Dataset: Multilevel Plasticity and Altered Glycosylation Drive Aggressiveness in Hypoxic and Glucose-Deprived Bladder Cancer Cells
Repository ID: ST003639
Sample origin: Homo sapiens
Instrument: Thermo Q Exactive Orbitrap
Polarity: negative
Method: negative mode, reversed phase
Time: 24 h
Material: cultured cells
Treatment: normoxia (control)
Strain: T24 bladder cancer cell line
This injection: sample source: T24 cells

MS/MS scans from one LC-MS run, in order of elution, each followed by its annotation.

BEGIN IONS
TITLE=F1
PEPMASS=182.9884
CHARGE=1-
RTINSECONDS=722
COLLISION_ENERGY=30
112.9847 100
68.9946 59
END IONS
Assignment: Ion formula C3HF6O2-; adduct and structure open. Confidence 0.99.
Peak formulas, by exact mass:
- m/z 112.9847 C2F3O2- (CHF3 lost)
- m/z 68.9946 CF3-

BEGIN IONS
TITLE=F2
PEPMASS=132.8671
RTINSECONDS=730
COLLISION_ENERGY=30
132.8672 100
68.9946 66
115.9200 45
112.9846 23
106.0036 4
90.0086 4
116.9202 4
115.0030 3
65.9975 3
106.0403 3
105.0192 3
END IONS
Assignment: Unassigned.

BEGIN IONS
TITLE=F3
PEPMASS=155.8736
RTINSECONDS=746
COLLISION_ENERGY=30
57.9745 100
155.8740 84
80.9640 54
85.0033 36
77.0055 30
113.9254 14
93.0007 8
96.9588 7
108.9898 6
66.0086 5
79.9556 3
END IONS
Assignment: No confident match or formula.

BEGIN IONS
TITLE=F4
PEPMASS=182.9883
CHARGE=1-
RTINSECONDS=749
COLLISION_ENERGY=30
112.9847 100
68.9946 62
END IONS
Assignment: Ion formula C3HF6O2-; adduct and structure open. Class: Organooxygen compounds. Confidence 0.99.
Peak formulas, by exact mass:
- m/z 112.9847 C2F3O2- (CHF3 lost)
- m/z 68.9946 CF3-

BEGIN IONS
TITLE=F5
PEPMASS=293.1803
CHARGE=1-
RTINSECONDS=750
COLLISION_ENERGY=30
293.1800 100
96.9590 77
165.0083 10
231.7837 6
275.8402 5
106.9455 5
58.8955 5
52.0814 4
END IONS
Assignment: Ion C14H29O4S-, likely [M-H]- of C14H30O4S; structure open. Confidence 0.95.
Structure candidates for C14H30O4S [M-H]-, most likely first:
- sodium-tetradecyl-sulfate, CCCCC(CC)CCC(CC(C)C)OS(=O)(=O)O 49%
- Myristyl sulfate, CCCCCCCCCCCCCCOS(=O)(=O)O 5%
- tetradecan-2-yl hydrogen sulfate, CCCCCCCCCCCCC(C)OS(=O)(=O)O 4%
- tetradecan-3-yl hydrogen sulfate, CCCCCCCCCCCC(CC)OS(=O)(=O)O 3%
- 7-methyltridecyl hydrogen sulfate, CCCCCCC(C)CCCCCCOS(=O)(=O)O 3%
- other 36%
Peak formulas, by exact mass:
- m/z 293.1800 C14H29O4S- precursor
- m/z 96.9590 HO4S-

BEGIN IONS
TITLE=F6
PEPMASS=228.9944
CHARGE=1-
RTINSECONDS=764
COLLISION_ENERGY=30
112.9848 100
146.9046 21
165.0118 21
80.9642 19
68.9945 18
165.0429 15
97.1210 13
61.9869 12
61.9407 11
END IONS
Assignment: Ion formula C4H3F6O4-; adduct and structure open. Confidence 0.92.
Peak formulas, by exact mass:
- m/z 112.9848 C2F3O2-
- m/z 68.9945 CF3-

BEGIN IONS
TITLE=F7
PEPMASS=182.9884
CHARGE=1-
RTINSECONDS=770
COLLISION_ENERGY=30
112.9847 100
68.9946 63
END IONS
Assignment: Ion formula C3HF6O2-; adduct and structure open. Confidence 0.99.
Peak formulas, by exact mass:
- m/z 112.9847 C2F3O2- (CHF3 lost)
- m/z 68.9946 CF3-

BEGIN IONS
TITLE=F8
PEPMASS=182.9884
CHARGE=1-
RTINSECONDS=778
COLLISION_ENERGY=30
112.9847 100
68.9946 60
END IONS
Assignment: Ion formula C3HF6O2-; adduct and structure open. Class: Organooxygen compounds. Confidence 0.99.
Peak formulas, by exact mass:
- m/z 112.9847 C2F3O2- (CHF3 lost)
- m/z 68.9946 CF3-

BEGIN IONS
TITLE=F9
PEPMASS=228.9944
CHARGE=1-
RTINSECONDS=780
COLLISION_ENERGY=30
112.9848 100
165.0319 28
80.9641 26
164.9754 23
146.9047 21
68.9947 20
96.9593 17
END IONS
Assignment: Ion formula C4H3F6O4-; adduct and structure open. Confidence 0.92.
Peak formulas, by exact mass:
- m/z 112.9848 C2F3O2-
- m/z 68.9947 CF3-

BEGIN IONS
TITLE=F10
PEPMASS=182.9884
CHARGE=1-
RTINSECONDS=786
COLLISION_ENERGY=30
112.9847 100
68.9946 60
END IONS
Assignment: Ion formula C3HF6O2-; adduct and structure open. Class: Organooxygen compounds. Confidence 0.99.
Peak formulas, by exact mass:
- m/z 112.9847 C2F3O2- (CHF3 lost)
- m/z 68.9946 CF3-

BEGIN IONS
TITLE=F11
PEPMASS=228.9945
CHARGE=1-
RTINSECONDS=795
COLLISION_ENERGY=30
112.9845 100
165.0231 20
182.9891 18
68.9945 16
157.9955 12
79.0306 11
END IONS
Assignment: Ion formula C4H3F6O4-; adduct and structure open. Class: Organooxygen compounds. Confidence 0.99.
Peak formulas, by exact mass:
- m/z 182.9891 C3HF6O2- (CH2O2 lost)
- m/z 112.9845 C2F3O2-
- m/z 68.9945 CF3-

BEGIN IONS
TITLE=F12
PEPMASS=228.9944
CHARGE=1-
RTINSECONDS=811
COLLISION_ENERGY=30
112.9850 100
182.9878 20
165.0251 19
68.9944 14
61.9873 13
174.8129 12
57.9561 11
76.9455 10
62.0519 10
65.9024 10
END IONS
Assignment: Ion formula C4H3F6O4-; adduct and structure open. Confidence 0.95.
Peak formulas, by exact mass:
- m/z 182.9878 C3HF6O2- (CH2O2 lost)
- m/z 112.9850 C2F3O2-
- m/z 68.9944 CF3-
